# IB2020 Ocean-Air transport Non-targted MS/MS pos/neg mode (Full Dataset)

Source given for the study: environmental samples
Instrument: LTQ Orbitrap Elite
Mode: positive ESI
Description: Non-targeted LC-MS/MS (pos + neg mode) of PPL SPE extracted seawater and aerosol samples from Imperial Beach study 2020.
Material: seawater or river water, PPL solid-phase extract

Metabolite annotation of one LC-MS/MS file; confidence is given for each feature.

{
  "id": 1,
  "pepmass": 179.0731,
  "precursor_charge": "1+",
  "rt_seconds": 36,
  "peaks": [[55.054,2.1,"C4H7+"],[75.043,2.4,"C3H7O2+"],[89.023,2.2,"C3H5O3+"],[99.043,7.4,"C5H7O2+"],[117.054,100.0,"C5H9O3+"],[161.058,2.0],[179.071,33.4,"precursor"]]
}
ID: C7H14O3S, [M+H]+: C[S+](C)CCC(O)CC(=O)[O-] or an isomer (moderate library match). Belongs to Hydroxy acids and derivatives.

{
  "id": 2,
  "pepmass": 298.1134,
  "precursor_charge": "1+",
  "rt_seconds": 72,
  "peaks": [[103.038,3.6],[178.071,100.0,"C7H8N5O+"],[206.066,34.9,"C8H8N5O2+"],[224.076,9.2,"C8H10N5O3+"],[226.066,2.7],[234.075,2.4],[236.089,3.0],[238.067,2.8],[252.083,3.0],[252.121,5.4],[256.114,2.4],[262.067,2.2],[280.078,7.8],[280.101,26.3],[280.153,4.0]]
}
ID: Composition C11H16N5O5+; not identified further.

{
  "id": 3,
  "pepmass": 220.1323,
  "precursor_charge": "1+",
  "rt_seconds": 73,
  "peaks": [[132.100,1.4,"C6H14NO2+"],[174.090,0.6,"C11H12NO+"],[192.064,0.8],[192.100,1.0,"C11H14NO2+"],[202.084,0.7],[202.122,1.0,"C13H16NO+"],[220.131,100.0,"precursor"]]
}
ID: Composition C13H18NO2+; not identified further.

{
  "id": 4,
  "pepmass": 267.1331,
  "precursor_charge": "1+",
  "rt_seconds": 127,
  "peaks": [[74.059,57.4,"C3H8NO+"],[84.043,2.4,"C4H6NO+"],[120.080,20.2,"C8H10N+"],[166.085,90.0,"C9H12NO2+"],[203.117,5.1,"C12H15N2O+"],[205.096,2.1],[221.094,2.4],[221.127,20.7,"C12H17N2O2+"],[222.111,1.9],[231.110,2.1],[239.104,2.3],[249.091,7.5],[249.122,25.5,"C13H17N2O3+"],[250.106,3.3],[267.132,100.0,"precursor"]]
}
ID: Tentative: H-Thr-Phe-OH (C13H18N2O4, [M+H]+), CC(O)C(N)C(=O)NC(Cc1ccccc1)C(=O)O, or a close isomer. Belongs to Organic acids and derivatives / Carboxylic acids and derivatives.

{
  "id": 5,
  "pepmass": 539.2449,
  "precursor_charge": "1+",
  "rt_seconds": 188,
  "peaks": [[87.043,4.0],[89.059,64.6,"C4H9O2+"],[100.075,2.4],[107.069,2.8],[124.999,100.0,"C2H6O4P+"],[127.125,2.5],[133.085,52.5,"C6H13O3+"],[143.009,6.3,"C2H8O5P+"],[143.191,2.4],[143.960,2.3],[169.025,68.5,"C4H10O5P+"],[177.111,8.3,"C8H17O4+"],[181.158,2.2],[187.035,2.8],[195.075,2.4],[199.206,2.4],[211.782,2.3],[213.051,21.8,"C6H14O6P+"],[231.061,5.0,"C6H16O7P+"],[257.078,18.1],[275.086,4.0],[301.103,9.9,"C10H22O8P+"],[306.328,2.3],[319.113,5.2,"C10H24O9P+"],[419.223,7.2],[463.520,2.4],[475.158,5.2],[503.161,4.6]]
}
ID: Likely formula C20H43O14P ([M+H]+, ion C20H44O14P+). Class: Organic phosphoric acids and derivatives.
Candidates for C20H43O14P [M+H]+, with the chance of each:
O=P(O)(O)OCCOCCOCCOCCOCCOCCOCCOCCOCCOCCO (in silico) (0.09)
O=P(O)(OCCOCCOCCOCCOCCO)OCCOCCOCCOCCOCCO (in silico) (0.08)
something else (0.83)

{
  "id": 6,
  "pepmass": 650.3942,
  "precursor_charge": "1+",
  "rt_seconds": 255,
  "peaks": [[58.052,4.1],[77.883,4.6],[85.986,4.5],[87.043,40.7,"C4H7O2+"],[89.059,81.4,"C4H9O2+"],[103.038,100.0,"C4H7O3+"],[107.999,5.6],[116.051,4.6],[131.070,10.9,"C6H11O3+"],[133.085,93.5,"C6H13O3+"],[147.065,20.5,"C6H11O4+"],[161.808,4.8],[163.096,8.5,"C7H15O4+"],[177.111,21.3,"C8H17O4+"],[194.052,4.7],[197.830,4.8],[222.934,4.7],[410.209,7.8],[443.540,5.0]]
}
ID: Likely formula C28H56O15 ([M+NH4]+, ion C28H60NO15+). Class: Carboxylic acids and derivatives.
Candidates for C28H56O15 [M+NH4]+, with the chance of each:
CCOC(=O)COCCOCCOCCOCCOCCOCCOCCOCCOCCOCCOCCOCCO (in silico) (0.06)
COC(=O)CCOCCOCCOCCOCCOCCOCCOCCOCCOCCOCCOCCOCCO (0.04)
something else (0.90)

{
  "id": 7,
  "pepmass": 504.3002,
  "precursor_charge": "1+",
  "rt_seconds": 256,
  "peaks": [[73.028,72.6,"C3H5O2+"],[87.043,26.0,"C4H7O2+"],[89.059,100.0,"C4H9O2+"],[103.075,4.0,"C5H11O2+"],[107.069,8.7,"C4H11O3+"],[117.054,7.9,"C5H9O3+"],[117.091,2.6],[130.086,2.0],[131.069,12.1,"C6H11O3+"],[133.085,97.3,"C6H13O3+"],[151.096,2.4],[175.096,11.6,"C8H15O4+"],[177.111,23.0,"C8H17O4+"],[205.106,11.8,"C9H17O5+"],[207.040,2.0],[214.836,2.1],[221.137,3.5],[279.136,2.6],[314.820,2.2],[359.810,2.1],[385.011,2.3],[486.182,5.3],[486.234,4.6],[486.305,3.3]]
}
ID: Likely formula C21H42O12 ([M+NH4]+, ion C21H46NO12+). Class: Carboxylic acids and derivatives.

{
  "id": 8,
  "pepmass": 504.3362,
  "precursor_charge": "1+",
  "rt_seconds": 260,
  "peaks": [[59.049,4.2,"C3H7O+"],[69.033,2.6],[87.043,99.9,"C4H7O2+"],[89.059,54.7,"C4H9O2+"],[95.048,5.0,"C6H7O+"],[97.064,2.5],[107.069,4.9,"C4H11O3+"],[113.059,20.2,"C6H9O2+"],[117.054,100.0,"C5H9O3+"],[117.090,5.4,"C6H13O2+"],[127.973,2.2],[131.069,25.9,"C6H11O3+"],[133.085,57.5,"C6H13O3+"],[139.075,2.4],[142.912,2.0],[157.085,4.5,"C8H13O3+"],[161.080,11.9,"C7H13O4+"],[168.101,2.6],[175.095,8.5,"C8H15O4+"],[177.112,12.8,"C8H17O4+"],[201.111,2.3],[336.250,3.8],[337.255,3.7],[395.184,2.3],[442.186,2.6],[486.180,6.0],[487.157,2.3]]
}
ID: Likely formula C22H46O11 ([M+NH4]+, ion C22H50NO11+). Class: Organooxygen compounds.
Candidates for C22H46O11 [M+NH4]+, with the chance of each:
CC(O)COC(C)COCCOCCOCCOCCOCCOCCOCCOCCO (in silico) (0.09)
CC(CO)OCC(C)OCCOCCOCCOCCOCCOCCOCCOCCO (in silico) (0.05)
something else (0.86)

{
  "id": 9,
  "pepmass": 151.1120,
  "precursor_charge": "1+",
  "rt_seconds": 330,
  "peaks": [[103.054,0.6,"C8H7+"],[109.100,1.9,"C8H13+"],[123.080,0.5,"C8H11O+"],[123.116,3.2,"C9H15+"],[127.054,0.6],[133.101,0.6,"C10H13+"],[136.088,3.8,"C9H12O+•"],[145.064,1.3],[151.111,100.0,"precursor"]]
}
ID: Composition C10H15O+; not identified further.
Candidates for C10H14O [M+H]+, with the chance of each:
2,3,4,4-tetramethylcyclohexa-2,5-dien-1-one, CC1=C(C)C(C)(C)C=CC1=O (0.15)
something else (0.85)

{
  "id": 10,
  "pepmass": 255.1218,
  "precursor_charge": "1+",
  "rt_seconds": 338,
  "peaks": [[153.054,3.3],[171.064,14.1,"C8H11O4+"],[199.059,6.7,"C9H11O5+"],[209.116,3.0],[227.127,100.0,"C12H19O4+"],[255.119,14.6,"precursor"]]
}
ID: Tentative composition C13H19O5+.

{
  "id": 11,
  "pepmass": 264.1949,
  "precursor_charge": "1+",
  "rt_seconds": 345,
  "peaks": [[57.069,7.2,"C4H9+"],[134.059,40.5,"C8H8NO+"],[135.043,1.9],[135.063,1.8],[151.111,1.8],[152.070,6.2,"C8H10NO2+"],[190.121,53.4,"C12H16NO+"],[191.105,20.5,"C12H15O2+"],[191.124,2.8],[192.109,1.4],[207.173,1.5],[208.132,2.2,"C12H18NO2+"],[246.184,8.7,"C16H24NO+"],[247.167,6.1,"C16H23O2+"],[264.194,100.0,"precursor"]]
}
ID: Composition C16H26NO2+; not identified further.

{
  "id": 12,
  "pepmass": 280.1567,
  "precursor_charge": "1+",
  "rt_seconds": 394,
  "peaks": [[71.085,6.1,"C5H11+"],[81.069,5.7,"C6H9+"],[85.101,5.7,"C6H13+"],[95.085,5.7,"C7H11+"],[126.021,100.0,"C2H8NO3S+"],[137.132,3.3],[155.142,6.9,"C10H19O+"],[236.024,3.4],[248.128,3.1],[260.025,4.6],[262.144,2.5],[264.019,2.6],[280.158,7.5,"precursor"]]
}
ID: Likely formula C12H25NO4S ([M+H]+, ion C12H26NO4S+). Class: Fatty Acyls.

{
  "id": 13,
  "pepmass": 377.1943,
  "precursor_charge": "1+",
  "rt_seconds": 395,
  "peaks": [[161.095,2.6,"C11H13O+"],[201.126,2.7,"C14H17O+"],[211.111,2.7,"C15H15O+"],[215.106,2.8],[229.122,2.7],[231.137,2.6,"C15H19O2+"],[243.137,3.4],[257.152,3.1,"C17H21O2+"],[271.167,2.7,"C18H23O2+"],[285.147,4.9,"C18H21O3+"],[285.184,2.9,"C19H25O2+"],[295.167,3.1,"C20H23O2+"],[299.127,2.5],[299.163,4.3,"C19H23O3+"],[313.142,2.7],[313.178,9.2,"C20H25O3+"],[315.156,2.6],[317.137,3.1],[317.173,5.9,"C19H25O4+"],[331.152,4.9,"C19H23O5+"],[331.189,6.2,"C20H27O4+"],[333.168,2.5,"C19H25O5+"],[341.172,5.7,"C21H25O4+"],[345.129,4.6],[345.165,3.4],[359.146,6.2],[359.183,14.3,"C21H27O5+"],[377.193,100.0,"precursor"]]
}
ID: Composition C21H29O6+; not identified further.
Candidates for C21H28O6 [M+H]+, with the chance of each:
picrasin B, COC1=C(C)C2CC(=O)OC3CC4C(C)CC(O)C(=O)C4(C)C(C1=O)C32C (0.14)
something else (0.86)

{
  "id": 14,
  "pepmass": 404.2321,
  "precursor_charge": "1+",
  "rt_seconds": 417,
  "peaks": [[175.111,15.7,"C12H15O+"],[193.121,4.1,"C12H17O2+"],[212.117,47.3,"C13H14N3+"],[213.120,5.2],[268.168,10.0,"C18H22NO+"],[369.195,2.8],[386.221,100.0,"C25H28N3O+"],[387.224,24.6],[404.232,9.7,"precursor"]]
}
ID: Likely formula C25H29N3O2 ([M+H]+, ion C25H30N3O2+). Class: Benzene and substituted derivatives.

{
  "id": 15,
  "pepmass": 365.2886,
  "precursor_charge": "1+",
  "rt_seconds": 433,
  "peaks": [[55.054,2.8],[69.069,6.9,"C5H9+"],[71.085,3.5],[81.069,4.4,"C6H9+"],[83.085,18.8,"C6H11+"],[89.059,92.7,"C4H9O2+"],[95.085,5.2,"C7H11+"],[97.100,37.6,"C7H13+"],[107.069,14.9,"C4H11O3+"],[109.100,5.9,"C8H13+"],[111.116,12.0,"C8H15+"],[123.116,3.6],[130.085,3.9],[133.085,87.2,"C6H13O3+"],[151.095,18.2,"C6H15O4+"],[163.111,2.1],[165.090,2.1],[177.111,21.7,"C8H17O4+"],[195.122,100.0,"C8H19O5+"],[287.162,2.6],[291.158,2.8],[301.178,3.5],[309.182,2.2],[319.188,3.1],[329.174,4.6],[333.167,3.7],[347.183,6.4],[347.277,15.5,"C19H39O5+"]]
}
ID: Likely formula C19H40O6 ([M+H]+, ion C19H41O6+).
Candidates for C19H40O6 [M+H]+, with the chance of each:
CCCCCCCCCC(O)COCCOCCOCCOCCO (0.16)
OCCCCCCCCCCCOCCOCCOCCOCCO (in silico) (0.04)
something else (0.80)

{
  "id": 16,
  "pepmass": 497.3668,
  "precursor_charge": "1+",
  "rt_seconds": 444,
  "peaks": [[55.054,3.4],[66.974,2.5],[69.070,7.7,"C5H9+"],[71.085,4.0],[73.064,2.5],[81.069,7.3,"C6H9+"],[82.064,2.2],[83.085,19.6,"C6H11+"],[87.044,4.6,"C4H7O2+"],[89.059,100.0,"C4H9O2+"],[95.085,10.5,"C7H11+"],[97.100,41.9,"C7H13+"],[107.070,8.3,"C4H11O3+"],[109.100,8.6,"C8H13+"],[111.116,13.4,"C8H15+"],[117.090,5.4,"C6H13O2+"],[123.116,5.3,"C9H15+"],[130.085,2.4],[131.069,4.6,"C6H11O3+"],[133.085,92.2,"C6H13O3+"],[151.096,5.7,"C6H15O4+"],[177.111,20.7,"C8H17O4+"],[198.981,2.3],[239.147,4.3,"C10H23O6+"],[241.215,3.8],[261.148,2.3],[298.985,2.4],[465.088,2.4]]
}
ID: Composition C25H53O9+; not identified further. Class: Organooxygen compounds.

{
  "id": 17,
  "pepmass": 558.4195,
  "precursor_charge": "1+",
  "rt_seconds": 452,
  "peaks": [[69.069,7.0,"C5H9+"],[73.064,3.6],[81.069,7.1,"C6H9+"],[83.085,16.9,"C6H11+"],[87.043,5.9,"C4H7O2+"],[89.059,86.3,"C4H9O2+"],[90.062,4.0],[95.085,9.7,"C7H11+"],[97.100,34.5,"C7H13+"],[98.103,3.5],[107.069,8.1,"C4H11O3+"],[109.100,10.0,"C8H13+"],[111.116,12.0,"C8H15+"],[117.090,5.2,"C6H13O2+"],[123.116,6.6,"C9H15+"],[130.085,3.5],[131.069,3.2],[133.085,100.0,"C6H13O3+"],[134.088,6.9],[139.111,11.4,"C9H15O+"],[151.095,3.2],[171.136,3.4],[177.111,26.6,"C8H17O4+"],[178.114,3.2],[183.137,5.0,"C11H19O2+"],[221.137,4.1,"C10H21O5+"],[241.214,5.6,"C15H29O2+"],[371.224,3.6]]
}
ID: Likely formula C27H56O10 ([M+NH4]+, ion C27H60NO10+). Class: Organooxygen compounds.
Candidates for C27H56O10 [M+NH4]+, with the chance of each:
OCCCCCCCCCCCOCCOCCOCCOCCOCCOCCOCCOCCO (in silico) (0.09)
CCCCCCCCCC(O)COCCOCCOCCOCCOCCOCCOCCOCCO (0.06)
something else (0.85)

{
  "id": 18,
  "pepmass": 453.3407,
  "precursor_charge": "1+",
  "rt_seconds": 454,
  "peaks": [[69.069,9.8,"C5H9+"],[71.085,3.8],[81.069,11.6,"C6H9+"],[83.085,26.2,"C6H11+"],[89.059,97.1,"C4H9O2+"],[95.085,19.4,"C7H11+"],[97.100,53.2,"C7H13+"],[107.069,11.6,"C4H11O3+"],[109.101,13.5,"C8H13+"],[111.116,15.1,"C8H15+"],[121.100,4.5,"C9H13+"],[123.116,7.1,"C9H15+"],[133.085,100.0,"C6H13O3+"],[145.100,5.6,"C11H13+"],[147.116,3.5],[151.096,4.9,"C6H15O4+"],[151.147,4.5,"C11H19+"],[157.099,3.6],[177.069,3.6],[177.089,4.8],[177.111,20.6,"C8H17O4+"],[185.095,5.2,"C13H13O+"],[201.125,3.7],[215.141,3.5],[239.145,5.9],[283.173,13.5,"C12H27O7+"],[407.215,4.9],[436.243,4.4]]
}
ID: Likely formula C23H48O8 ([M+H]+, ion C23H49O8+).
Candidates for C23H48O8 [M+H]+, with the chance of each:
OCCCCCCCCCCCOCCOCCOCCOCCOCCOCCO (in silico) (0.11)
CCCCCCCCCC(O)COCCOCCOCCOCCOCCOCCO (0.05)
something else (0.84)

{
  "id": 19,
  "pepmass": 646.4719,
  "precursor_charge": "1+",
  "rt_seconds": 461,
  "peaks": [[67.054,2.2],[69.069,8.0,"C5H9+"],[71.085,3.7],[73.064,3.2],[81.069,5.9,"C6H9+"],[83.085,17.0,"C6H11+"],[87.043,8.2,"C4H7O2+"],[89.059,81.3,"C4H9O2+"],[95.085,9.4,"C7H11+"],[97.100,43.1,"C7H13+"],[107.069,8.0,"C4H11O3+"],[109.100,10.5,"C8H13+"],[111.116,12.0,"C8H15+"],[117.090,7.4,"C6H13O2+"],[123.116,6.4,"C9H15+"],[130.085,3.9],[131.069,4.1,"C6H11O3+"],[133.085,100.0,"C6H13O3+"],[137.132,2.1],[151.095,3.0],[177.111,23.9,"C8H17O4+"],[179.178,2.5],[221.137,2.9],[241.215,3.7],[285.240,2.1]]
}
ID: Likely formula C31H64O12 ([M+NH4]+, ion C31H68NO12+).
Candidates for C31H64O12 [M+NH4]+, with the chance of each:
OCCCCCCCCCCCOCCOCCOCCOCCOCCOCCOCCOCCOCCOCCO (in silico) (0.04)
CCCCCCCCCC(O)COCCOCCOCCOCCOCCOCCOCCOCCOCCOCCO (in silico) (0.04)
CCCCCCCCCCC(O)OCCOCCOCCOCCOCCOCCOCCOCCOCCOCCO (in silico) (0.03)
something else (0.89)

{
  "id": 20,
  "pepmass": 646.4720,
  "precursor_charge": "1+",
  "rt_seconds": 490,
  "peaks": [[69.069,5.3,"C5H9+"],[71.085,2.7],[81.069,4.9,"C6H9+"],[83.085,14.8,"C6H11+"],[87.043,7.9,"C4H7O2+"],[89.059,74.0,"C4H9O2+"],[95.085,9.1,"C7H11+"],[97.100,33.2,"C7H13+"],[107.069,6.0,"C4H11O3+"],[109.100,5.8,"C8H13+"],[111.116,9.9,"C8H15+"],[117.090,4.2,"C6H13O2+"],[130.085,3.3],[131.070,4.9,"C6H11O3+"],[133.085,100.0,"C6H13O3+"],[151.095,3.0],[175.096,2.4],[177.111,24.2,"C8H17O4+"],[179.179,3.1],[197.189,5.1,"C13H25O+"],[221.137,2.5],[239.148,2.9],[241.215,2.1],[283.173,2.6],[334.141,2.5],[518.371,5.6],[530.211,2.1],[572.220,3.0]]
}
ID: Likely formula C31H64O12 ([M+NH4]+, ion C31H68NO12+).
Candidates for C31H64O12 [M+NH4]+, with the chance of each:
OCCCCCCCCCCCOCCOCCOCCOCCOCCOCCOCCOCCOCCOCCO (in silico) (0.04)
CCCCCCCCCC(O)COCCOCCOCCOCCOCCOCCOCCOCCOCCOCCO (in silico) (0.04)
CCCCCCCCCCC(O)OCCOCCOCCOCCOCCOCCOCCOCCOCCOCCO (in silico) (0.03)
something else (0.89)

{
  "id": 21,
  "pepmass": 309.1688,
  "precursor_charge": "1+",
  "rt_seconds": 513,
  "peaks": [[165.090,55.2,"C10H13O2+"],[193.085,1.7],[207.100,2.5,"C12H15O3+"],[211.094,1.2],[235.095,17.1,"C13H15O4+"],[263.162,6.6,"C16H23O3+"],[277.215,6.3],[291.157,38.8,"C17H23O4+"],[309.168,100.0,"precursor"]]
}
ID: Likely formula C17H24O5 ([M+H]+, ion C17H25O5+).

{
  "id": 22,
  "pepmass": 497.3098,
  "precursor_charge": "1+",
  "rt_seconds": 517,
  "peaks": [[81.069,40.1,"C6H9+"],[83.048,24.4,"C5H7O+"],[85.064,26.8,"C5H9O+"],[93.069,28.0,"C7H9+"],[95.048,27.2,"C6H7O+"],[95.085,27.7,"C7H11+"],[99.043,23.9,"C5H7O2+"],[107.084,47.5,"C8H11+"],[109.100,100.0,"C8H13+"],[121.100,29.9,"C9H13+"],[123.116,40.9,"C9H15+"],[133.085,30.5],[133.100,25.4,"C10H13+"],[135.079,28.6,"C9H11O+"],[137.095,24.7,"C9H13O+"],[145.100,36.1,"C11H13+"],[151.111,43.9,"C10H15O+"],[153.089,24.6,"C9H13O2+"],[155.069,25.9,"C8H11O3+"],[159.115,33.8,"C12H15+"],[161.132,23.8,"C12H17+"],[163.111,25.2,"C11H15O+"],[191.105,24.4,"C12H15O2+"],[193.158,48.3,"C13H21O+"],[219.135,24.9],[229.121,23.9,"C15H17O2+"],[237.183,24.1,"C15H25O2+"],[479.275,44.6]]
}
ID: Composition C27H45O8+; not identified further.
